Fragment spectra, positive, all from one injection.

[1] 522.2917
221.1906/100 C15H25O+
135.1174/93 C10H15+
81.0706/75 C6H9+
137.0601/58 C8H9O2+
203.1804/57 C15H23+
119.0861/56 C9H11+
133.1015/40 C10H13+
84.0815/38
107.0863/36 C8H11+
105.0705/35 C8H9+
109.1015/31 C8H13+
127.1121/28 C8H15O+
93.0706/27 C7H9+
95.0862/22 C7H11+
105.0186/20 C3H5O4+
107.0497/19 C7H7O+
123.1170/19 C9H15+
71.0499/18 C4H7O+
289.0529/18
127.0398/11 C6H7O3+
222.1931/11
85.0292/11 C4H5O2+
239.2010/11 C15H27O2+
143.1066/11 C8H15O2+
147.1173/10 C11H15+
204.1838/10
69.0705/10 C5H9+
136.1206/9
161.1333/8 C12H17+
79.0548/8 C6H7+
181.0867/8 C10H13O3+
163.0752/7 C10H11O2+
175.1486/7 C13H19+
273.1705/7 C14H25O5+
255.1594/6 C14H23O4+
393.1434/6
Interpretation: Composition C24H44NO11+; not identified further. RT 12.4 min.

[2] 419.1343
223.0607/100 C11H11O5+
151.0394/42 C8H7O3+
195.0658/20 C10H11O4+
163.0394/20 C9H7O3+
178.0630/16 C10H10O3+•
224.0645/13
91.0550/11 C7H7+
196.0731/11 C10H12O4+•
135.0446/10 C8H7O2+
181.0500/10 C9H9O4+
153.0549/7 C8H9O3+
180.0421/6
68.9979/6 C3HO2+
177.0554/6 C10H9O3+
219.0659/6 C12H11O4+
167.0707/6 C9H11O3+
107.0498/6 C7H7O+
225.0761/5 C11H13O5+
147.0446/5 C9H7O2+
139.0758/5 C8H11O2+
208.0733/5
79.0549/4 C6H7+
119.0497/4
125.0602/4
137.0602/4
165.0553/4
95.0498/4
226.0838/3
152.0424/3
149.0604/3
Interpretation: Composition C21H23O9+; not identified further. RT 12.4 min.

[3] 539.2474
137.0602/100 C8H9O2+
107.0496/88 C7H7O+
181.1226/53 C11H17O2+
257.1758/21 C14H25O4+
199.1339/18 C11H19O3+
477.2484/15 C24H38NaO8+ (loss of CH2O3)
303.0701/14 C10H16NaO9+
95.0860/11 C7H11+
128.0669/10
426.1111/10
183.0663/10 C9H11O4+
123.0445/9 C7H7O2+
111.0445/9 C6H7O2+
276.0145/9
68.9231/9
81.9964/8
Interpretation: Likely formula C25H40O11 ([M+Na]+, ion C25H40NaO11+). RT 12.5 min.
Chance of each structure for C25H40O11 [M+Na]+: CC1=CC(=O)CC(C)(C)C1CCC(C)OC1OC(CO)C(O)C(OC(=O)CC(C)(O)CC(=O)O)C1O 11% | CC1=CC(=O)CC(C)(C)C1CCC(C)OC1OC(COC(=O)CC(C)(O)CC(=O)O)C(O)C(O)C1O (in silico) 4% | other 85%

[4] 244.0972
107.0498/100 C7H7O+
138.0554/59 C7H8NO2+
96.0815/30 C6H10N+
121.0656/23 C8H9O+
244.0961/11 C14H14NO3+ (precursor)
151.0758/10 C9H11O2+ (loss of C5H3NO)
81.0343/9 C5H5O+
139.0871/7
137.0602/7 C8H9O2+
93.0704/6 C7H9+
111.0446/5 C6H7O2+
202.1233/5
120.0448/5 C7H6NO+
Interpretation: Likely formula C14H13NO3 ([M+H]+, ion C14H14NO3+). RT 12.5 min.
Chance of each structure for C14H13NO3 [M+H]+: (4-hydroxyphenyl)methyl 4-aminobenzoate, Nc1ccc(C(=O)OCc2ccc(O)cc2)cc1 5% | 4-[(2-hydroxyphenyl)methylamino]benzoic acid, O=C(O)c1ccc(NCc2ccccc2O)cc1 4% | 4-[(4-hydroxyphenyl)methylamino]benzoic acid, O=C(O)c1ccc(NCc2ccc(O)cc2)cc1 4% | other 87%

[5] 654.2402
107.0498/100 C7H7O+
103.0397/11 C4H7O3+
127.0397/11 C6H7O3+
307.1020/9
85.0291/6 C4H5O2+
163.0598/6
108.0529/6
145.0500/5 C6H9O4+
413.1438/3
97.0290/3
Interpretation: Likely formula C30H36O15 ([M+NH4]+, ion C30H40NO15+). RT 12.5 min.

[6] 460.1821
195.1021/100 C11H15O3+
85.0292/62 C4H5O2+
127.0395/46 C6H7O3+
105.0189/29 C3H5O4+
109.0290/27 C6H5O2+
97.0292/23 C5H5O2+
163.0758/23 C10H11O2+
87.0084/21 C3H3O3+
154.0628/20 C8H10O3+•
81.0343/19 C5H5O+
145.0500/18 C6H9O4+
69.0343/17 C4H5O+
159.0293/17 C6H7O5+
196.1056/13
99.0447/12 C5H7O2+
231.0506/11 C9H11O7+
248.0772/7 C9H14NO7+
108.0450/6
73.0293/6 C3H5O2+
135.0808/5 C9H11O+
107.0498/4 C7H7O+
266.0880/4 C9H16NO8+
126.0555/4
213.0401/4 C9H9O6+
129.0189/4
103.0549/4
71.0500/3
61.0293/3
55.0188/3
Interpretation: Likely formula C20H26O11 ([M+NH4]+, ion C20H30NO11+). RT 12.5 min.
Chance of each structure for C20H26O11 [M+NH4]+: C=CCc1cc(OC)c(OC2OC(COC(=O)CC(=O)O)C(O)C(O)C2O)c(OC)c1 (in silico) 11% | other 89%

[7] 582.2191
107.0498/100 C7H7O+
137.0602/64 C8H9O2+
85.0292/44 C4H5O2+
387.1449/39 C21H23O7+
101.0242/27 C4H5O3+
127.0400/26 C6H7O3+
140.0685/23
145.0496/21 C6H9O4+
167.0706/20 C9H11O3+
181.0499/16 C9H9O4+
97.0291/15 C5H5O2+
303.1239/15 C17H19O5+
69.0344/13 C4H5O+
327.1227/8
109.0290/7 C6H5O2+
161.0609/7 C10H9O2+
153.0542/6
271.0988/5 C16H15O4+
151.0392/5 C8H7O3+
247.2209/4
237.8228/4
263.0754/4
81.0343/4 C5H5O+
266.7959/4
108.0527/4
119.0342/4 C4H7O4+
268.3117/4
111.0446/3
Interpretation: Likely formula C27H32O13 ([M+NH4]+, ion C27H36NO13+). RT 12.5 min.

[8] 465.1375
465.1385/100 C20H26NaO11+ (precursor)
421.1483/14 C19H26NaO9+ (loss of CO2)
216.0762/12 C11H13NaO3+•
217.0837/9 C11H14NaO3+
379.1373/4 C17H24NaO8+ (loss of C3H2O3)
422.1525/3
227.0529/2 C8H12NaO6+
271.0431/2 C9H12NaO8+
201.0536/1 C10H10NaO3+
222.1938/1
204.1837/1
221.1910/1
218.0880/1
185.0430/1 C6H10NaO5+
85.0290/1 C4H5O2+
380.1416/1
203.1808/1 C15H23+
107.0498/1 C7H7O+
Interpretation: Likely formula C20H26O11 ([M+Na]+, ion C20H26NaO11+). RT 12.5 min.
Chance of each structure for C20H26O11 [M+Na]+: CC=Cc1cc(OC)c(OC2OC(COC(=O)CC(=O)O)C(O)C(O)C2O)c(OC)c1 (in silico) 18% | other 82%

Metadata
Organism or sample type: Cyrtopodium glutiniferum
Acquired on: Q Exactive Plus
Preparation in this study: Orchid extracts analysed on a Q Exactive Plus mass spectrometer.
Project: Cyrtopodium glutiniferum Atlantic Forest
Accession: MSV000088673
